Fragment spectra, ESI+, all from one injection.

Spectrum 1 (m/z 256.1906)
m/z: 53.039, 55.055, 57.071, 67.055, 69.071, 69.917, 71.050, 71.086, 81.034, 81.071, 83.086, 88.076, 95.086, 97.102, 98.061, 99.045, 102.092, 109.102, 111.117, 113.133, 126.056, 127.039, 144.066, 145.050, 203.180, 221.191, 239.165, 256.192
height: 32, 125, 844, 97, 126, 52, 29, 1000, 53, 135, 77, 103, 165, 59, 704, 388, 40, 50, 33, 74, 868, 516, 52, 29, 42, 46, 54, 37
label: -, C4H7+, C4H9+, C5H7+, C5H9+, -, -, C5H11+, C5H5O+, C6H9+, C6H11+, C4H10NO+, C7H11+, C7H13+, C5H8NO+, C5H7O2+, -, C8H13+, -, C8H17+, C6H8NO2+, C6H7O3+, C6H10NO3+, -, -, -, C14H23O3+, C14H26NO3+ (precursor)
-> Ion formula C14H26NO3+; adduct and structure open. It comes off at 171 s.

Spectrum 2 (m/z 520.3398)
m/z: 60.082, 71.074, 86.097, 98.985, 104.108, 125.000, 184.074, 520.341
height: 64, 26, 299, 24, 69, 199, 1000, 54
label: C3H10N+, -, C5H12N+, -, C5H14NO+, C2H6O4P+, C5H15NO4P+, C26H51NO7P+ (precursor)
-> Level 3: LPC 18:2 | C26H50NO7P | [M+H]+. Double-bond position and branching are not determined. It comes off at 171 s.

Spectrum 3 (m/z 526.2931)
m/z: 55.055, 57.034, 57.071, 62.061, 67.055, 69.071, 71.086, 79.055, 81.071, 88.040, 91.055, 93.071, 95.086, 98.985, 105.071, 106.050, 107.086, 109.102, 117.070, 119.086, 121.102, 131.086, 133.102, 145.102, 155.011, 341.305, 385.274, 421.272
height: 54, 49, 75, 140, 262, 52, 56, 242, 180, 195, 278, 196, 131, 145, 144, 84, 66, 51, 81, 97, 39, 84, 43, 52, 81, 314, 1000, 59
label: C4H7+, C3H5O+, C4H9+, C2H8NO+, C5H7+, C5H9+, C5H11+, C6H7+, C6H9+, C3H6NO2+, C7H7+, C7H9+, C7H11+, H4O4P+, C8H9+, C3H8NO3+, C8H11+, C8H13+, C9H9+, C9H11+, -, C10H11+, C10H13+, C11H13+, C3H8O5P+, -, -, -
-> Fragments are those of a lysophosphatidylethanolamine. Mass fits LPE 22:6, C27H44NO7P, as [M+H]+. The chain is known only by its carbons and double bonds. It comes off at 172 s.

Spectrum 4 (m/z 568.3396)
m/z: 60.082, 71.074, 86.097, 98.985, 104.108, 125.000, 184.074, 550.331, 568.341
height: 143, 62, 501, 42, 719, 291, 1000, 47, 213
label: C3H10N+, -, C5H12N+, H4O4P+, C5H14NO+, C2H6O4P+, C5H15NO4P+, C30H49NO6P+, C30H51NO7P+ (precursor)
-> [M+H]+ of LPC 22:6, C30H50NO7P (rule-based lipid annotation). The chain is known only by its carbons and double bonds. It comes off at 172 s.

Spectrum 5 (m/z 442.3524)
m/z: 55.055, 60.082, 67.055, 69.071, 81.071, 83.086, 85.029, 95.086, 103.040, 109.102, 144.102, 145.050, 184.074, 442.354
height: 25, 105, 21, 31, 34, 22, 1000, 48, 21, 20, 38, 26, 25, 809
label: -, C3H10N+, -, -, -, -, C4H5O2+, C7H11+, -, -, -, -, -, C25H48NO5+ (precursor)
-> Level 3: CAR 18:1;O | C25H47NO5 | [M+H]+. Only the carbons, unsaturation and extra oxygens of the chain are known. It comes off at 173 s.

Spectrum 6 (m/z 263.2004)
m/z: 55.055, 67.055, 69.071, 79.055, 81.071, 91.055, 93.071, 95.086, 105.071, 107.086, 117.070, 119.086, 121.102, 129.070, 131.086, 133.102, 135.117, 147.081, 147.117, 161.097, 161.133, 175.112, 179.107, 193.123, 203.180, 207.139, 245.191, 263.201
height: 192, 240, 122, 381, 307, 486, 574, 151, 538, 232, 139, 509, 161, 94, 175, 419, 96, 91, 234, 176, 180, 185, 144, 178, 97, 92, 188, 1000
label: C4H7+, C5H7+, C5H9+, C6H7+, C6H9+, C7H7+, C7H9+, C7H11+, C8H9+, C8H11+, C9H9+, C9H11+, C9H13+, C10H9+, C10H11+, C10H13+, C10H15+, C10H11O+, C11H15+, C11H13O+, C12H17+, C12H15O+, C11H15O2+, C12H17O2+, C15H23+, C13H19O2+, C17H25O+, C17H27O2+ (precursor)
-> Ion formula C17H27O2+; adduct and structure open. It comes off at 173 s.

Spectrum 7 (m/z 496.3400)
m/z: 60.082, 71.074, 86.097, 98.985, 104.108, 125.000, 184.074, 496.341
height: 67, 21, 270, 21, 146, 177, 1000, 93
label: C3H10N+, -, C5H12N+, -, C5H14NO+, C2H6O4P+, C5H15NO4P+, C24H51NO7P+ (precursor)
-> Fragments are those of a lysophosphatidylcholine. Mass fits LPC 16:0, C24H50NO7P, as [M+H]+. It comes off at 174 s.

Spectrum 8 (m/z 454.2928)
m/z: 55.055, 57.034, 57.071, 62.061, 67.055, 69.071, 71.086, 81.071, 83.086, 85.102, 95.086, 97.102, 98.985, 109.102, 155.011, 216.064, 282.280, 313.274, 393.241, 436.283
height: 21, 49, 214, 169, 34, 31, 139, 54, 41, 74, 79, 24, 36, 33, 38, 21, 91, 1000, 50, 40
label: -, C3H5O+, C4H9+, C2H8NO+, -, -, C5H11+, C6H9+, C6H11+, C6H13+, C7H11+, -, -, -, -, -, C18H36NO+, -, C19H38O6P+, -
-> Level 3: LPE 16:0 | C21H44NO7P | [M+H]+. It comes off at 174 s.

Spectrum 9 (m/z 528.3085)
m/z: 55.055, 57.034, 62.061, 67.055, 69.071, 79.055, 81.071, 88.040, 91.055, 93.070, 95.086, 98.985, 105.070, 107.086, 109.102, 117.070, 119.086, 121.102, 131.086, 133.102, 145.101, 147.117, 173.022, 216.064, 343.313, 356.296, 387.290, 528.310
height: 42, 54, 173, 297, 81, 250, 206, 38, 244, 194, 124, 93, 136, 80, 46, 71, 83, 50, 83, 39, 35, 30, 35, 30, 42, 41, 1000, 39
label: C4H7+, C3H5O+, C2H8NO+, C5H7+, C5H9+, C6H7+, C6H9+, -, C7H7+, C7H9+, C7H11+, H4O4P+, C8H9+, C8H11+, C8H13+, C9H9+, C9H11+, C9H13+, C10H11+, -, -, -, -, -, -, C24H38NO+, C25H39O3+, C27H47NO7P+ (precursor)
-> Lipid: LPE 22:5 (C27H46NO7P, [M+H]+). Double-bond position and branching are not determined. It comes off at 174 s.

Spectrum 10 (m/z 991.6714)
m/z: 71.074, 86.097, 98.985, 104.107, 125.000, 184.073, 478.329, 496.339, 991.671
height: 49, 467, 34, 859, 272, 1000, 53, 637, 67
label: -, C5H12N+, -, C5H14NO+, -, C9H12O4+•, -, -, C48H101N2O14P2+ (precursor)
-> Ion formula C48H101N2O14P2+; adduct and structure open. Class: Glycerophospholipids. It comes off at 174 s.

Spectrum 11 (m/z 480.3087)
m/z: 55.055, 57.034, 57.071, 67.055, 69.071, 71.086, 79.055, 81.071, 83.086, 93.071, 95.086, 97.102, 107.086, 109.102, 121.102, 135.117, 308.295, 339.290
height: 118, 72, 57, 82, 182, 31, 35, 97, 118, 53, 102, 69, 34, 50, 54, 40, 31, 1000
label: C4H7+, C3H5O+, C4H9+, C5H7+, C5H9+, -, -, C6H9+, C6H11+, C7H9+, C7H11+, C7H13+, -, C8H13+, C9H13+, -, -, C21H39O3+
-> LPE 18:1, C23H46NO7P, [M+H]+; lysophosphatidylethanolamine by its class-specific fragments. Double-bond position and branching are not determined. It comes off at 175 s.

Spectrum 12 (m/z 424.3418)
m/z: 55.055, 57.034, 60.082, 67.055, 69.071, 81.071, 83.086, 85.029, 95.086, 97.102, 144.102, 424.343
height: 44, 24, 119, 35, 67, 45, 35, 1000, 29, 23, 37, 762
label: C4H7+, -, C3H10N+, -, C5H9+, C6H9+, -, C4H5O2+, -, -, -, C25H46NO4+ (precursor)
-> Ion formula C25H46NO4+; adduct and structure open. Class: Fatty Acyls. It comes off at 175 s.

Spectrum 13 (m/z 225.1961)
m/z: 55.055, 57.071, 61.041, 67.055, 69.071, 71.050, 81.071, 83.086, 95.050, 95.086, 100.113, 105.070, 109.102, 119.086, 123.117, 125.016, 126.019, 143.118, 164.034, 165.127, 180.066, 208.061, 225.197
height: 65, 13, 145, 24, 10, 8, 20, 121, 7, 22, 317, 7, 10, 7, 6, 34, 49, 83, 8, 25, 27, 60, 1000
label: C4H7+, -, -, C5H7+, -, -, C6H9+, C6H11+ (*C1CCCCC1), -, C7H11+, C6H14N+ (*NC1CCCCC1), -, -, -, -, -, -, C7H15N2O+ (*NC(=O)NC1CCCCC1), -, C11H17O+, -, -, C13H25N2O+ (precursor)
-> [M+H]+ of C13H24N2O: Dicyclohexylurea, O=C(NC1CCCCC1)NC1CCCCC1. Class: Organic carbonic acids and derivatives. It comes off at 176 s.
Structure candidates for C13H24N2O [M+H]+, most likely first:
- 0.93 Dicyclohexylurea, O=C(NC1CCCCC1)NC1CCCCC1
- 0.07 other

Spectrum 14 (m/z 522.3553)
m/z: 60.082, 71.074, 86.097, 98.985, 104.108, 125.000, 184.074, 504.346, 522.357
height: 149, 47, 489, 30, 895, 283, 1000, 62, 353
label: C3H10N+, -, C5H12N+, -, C5H14NO+, C2H6O4P+, C5H15NO4P+, C26H51NO6P+, C26H53NO7P+ (precursor)
-> [M+H]+ of LPC 18:1, C26H52NO7P (rule-based lipid annotation). Double-bond position and branching are not determined. It comes off at 177 s.

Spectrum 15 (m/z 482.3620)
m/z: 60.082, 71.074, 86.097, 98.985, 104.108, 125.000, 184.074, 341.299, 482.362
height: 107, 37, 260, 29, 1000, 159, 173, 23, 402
label: C3H10N+, -, C5H12N+, -, C5H14NO+, C2H6O4P+, C5H15NO4P+, -, C24H53NO6P+ (precursor)
-> Lipid LPC O-16:0 (C24H52NO6P, [M+H]+), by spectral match. The spectrum gives chain length, not branching or attachment site. It comes off at 177 s.

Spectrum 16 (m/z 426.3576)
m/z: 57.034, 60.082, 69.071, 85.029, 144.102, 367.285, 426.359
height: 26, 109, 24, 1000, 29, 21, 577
label: -, C3H10N+, -, C4H5O2+, -, -, C25H48NO4+ (precursor)
-> Ion formula C25H48NO4+; adduct and structure open. Class: Fatty Acyls. It comes off at 178 s.

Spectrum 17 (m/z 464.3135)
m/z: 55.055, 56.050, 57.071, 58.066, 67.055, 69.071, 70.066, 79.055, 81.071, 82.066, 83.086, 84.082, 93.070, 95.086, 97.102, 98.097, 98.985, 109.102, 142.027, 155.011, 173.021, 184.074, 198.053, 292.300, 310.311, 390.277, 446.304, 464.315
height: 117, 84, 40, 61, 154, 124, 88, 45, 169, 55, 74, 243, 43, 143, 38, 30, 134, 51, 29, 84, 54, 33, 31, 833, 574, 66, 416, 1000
label: C4H7+, C3H6N+, C4H9+, C3H8N+, C5H7+, C5H9+, C4H8N+, C6H7+, C6H9+, C5H8N+, C6H11+, C5H10N+, C7H9+, C7H11+, C7H13+, -, H4O4P+, C8H13+, -, C3H8O5P+, C3H10O6P+, -, -, C20H38N+, -, -, C23H45NO5P+, C23H47NO6P+ (precursor)
-> C23H47NO6P+; most likely C23H46NO6P as [M+H]+. No structure assigned. Class: Glycerophospholipids. It comes off at 178 s.
Structure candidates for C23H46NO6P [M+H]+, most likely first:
- 0.13 CCCCCC=CCC=CCCCCCCCCNCCOP(=O)(O)OCC(O)CO (in silico)
- 0.87 other

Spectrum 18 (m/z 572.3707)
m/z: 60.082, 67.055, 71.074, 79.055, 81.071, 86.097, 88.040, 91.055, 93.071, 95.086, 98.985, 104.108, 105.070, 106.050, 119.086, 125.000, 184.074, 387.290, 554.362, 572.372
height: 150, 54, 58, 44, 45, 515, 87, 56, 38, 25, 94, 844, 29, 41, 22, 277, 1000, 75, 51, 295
label: C3H10N+, C5H7+, -, C6H7+, C6H9+, C5H12N+, C3H6NO2+, C7H7+, -, -, -, C5H14NO+, -, C3H8NO3+, -, -, -, -, C28H54NNaO6P+, C28H56NNaO7P+ (precursor)
-> Ion formula C28H56NNaO7P+; adduct and structure open. Class: Glycerophospholipids. This ion alone may not settle the call. It comes off at 178 s.

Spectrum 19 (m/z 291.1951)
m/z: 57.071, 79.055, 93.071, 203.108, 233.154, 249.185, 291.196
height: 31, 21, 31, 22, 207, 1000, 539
label: -, -, -, -, C15H21O2+, C16H25O2+, C18H27O3+ (precursor)
-> Ion formula C18H27O3+; adduct and structure open. It comes off at 179 s.

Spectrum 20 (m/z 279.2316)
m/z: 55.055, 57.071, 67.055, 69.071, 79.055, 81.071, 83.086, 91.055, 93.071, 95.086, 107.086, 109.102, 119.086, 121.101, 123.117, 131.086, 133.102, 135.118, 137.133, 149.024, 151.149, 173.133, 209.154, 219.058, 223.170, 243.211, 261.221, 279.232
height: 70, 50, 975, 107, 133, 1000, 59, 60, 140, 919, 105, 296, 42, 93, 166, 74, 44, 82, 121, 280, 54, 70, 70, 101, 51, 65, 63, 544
label: C4H7+, C4H9+, C5H7+, C5H9+, C6H7+, C6H9+, C6H11+, C7H7+, C7H9+, C7H11+, C8H11+, C8H13+, C9H11+, C9H13+, C9H15+, C10H11+, C10H13+, C10H15+, C10H17+, -, C11H19+, -, C13H21O2+, -, C14H23O2+, -, -, C18H31O2+ (precursor)
-> Ion formula C18H31O2+; adduct and structure open. Class: Fatty Acyls. It comes off at 179 s.

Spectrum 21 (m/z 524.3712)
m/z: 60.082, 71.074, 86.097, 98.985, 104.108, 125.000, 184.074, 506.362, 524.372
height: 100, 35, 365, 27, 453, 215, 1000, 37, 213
label: C3H10N+, -, C5H12N+, -, C5H14NO+, C2H6O4P+, C5H15NO4P+, -, C26H55NO7P+ (precursor)
-> lysophosphatidylcholine; LPC 18:0; C26H54NO7P; [M+H]+. The spectrum gives chain length, not branching or attachment site. It comes off at 180 s.

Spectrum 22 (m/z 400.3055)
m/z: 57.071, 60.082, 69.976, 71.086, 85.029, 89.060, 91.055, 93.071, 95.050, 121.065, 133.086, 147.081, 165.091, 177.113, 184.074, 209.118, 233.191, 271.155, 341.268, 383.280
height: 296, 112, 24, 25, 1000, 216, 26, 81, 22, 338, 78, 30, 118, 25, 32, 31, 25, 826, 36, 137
label: C4H9+, C3H10N+, -, -, C4H5O2+, -, -, C7H9+, -, C8H9O+, -, -, C10H13O2+, -, -, -, -, C14H23O5+, -, -
-> Lipid: CAR 15:1;O (C22H41NO5, [M+H]+). The places of the oxygens and of any double bond are not determined. It comes off at 181 s.

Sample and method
Acquired on: Q Exactive Plus
Preparation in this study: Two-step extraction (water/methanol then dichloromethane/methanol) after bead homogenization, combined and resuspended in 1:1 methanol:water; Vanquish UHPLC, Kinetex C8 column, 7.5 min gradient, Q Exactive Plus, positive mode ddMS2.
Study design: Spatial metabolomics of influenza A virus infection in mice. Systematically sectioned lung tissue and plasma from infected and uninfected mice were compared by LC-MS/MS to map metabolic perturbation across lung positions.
Sample: method: C8 reverse phase, positive polarity, ddMS2, Q Exactive Plus; run type: pooled QC
Project: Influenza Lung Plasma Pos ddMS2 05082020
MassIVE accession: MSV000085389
